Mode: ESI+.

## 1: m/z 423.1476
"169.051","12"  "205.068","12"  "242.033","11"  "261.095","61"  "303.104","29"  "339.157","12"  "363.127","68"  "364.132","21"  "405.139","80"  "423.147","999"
Ion C17H18F3N8O2+; neutral C17H17F3N8O2, RDBE 12; structure open. Retention time: 0.3 min.
Fragment ions: 423.147 precursor; 405.139 C17H16F3N8O+ (loss of H2O); 363.127 C15H14F3N8+ (loss of C2H4O2); 303.104 C15H13F2N4O+; 205.068 C7H8F3N4+

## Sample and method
Source: Homo sapiens
Instrument: maXis
Preparation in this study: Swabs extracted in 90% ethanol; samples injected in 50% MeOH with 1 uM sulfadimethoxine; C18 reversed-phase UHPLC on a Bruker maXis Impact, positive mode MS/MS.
Run details: clinical group: pregnant; material: rectal swab; method: C18 RP-UHPLC, positive, Bruker maXis Impact; treatment: after probiotic supplement
Dataset: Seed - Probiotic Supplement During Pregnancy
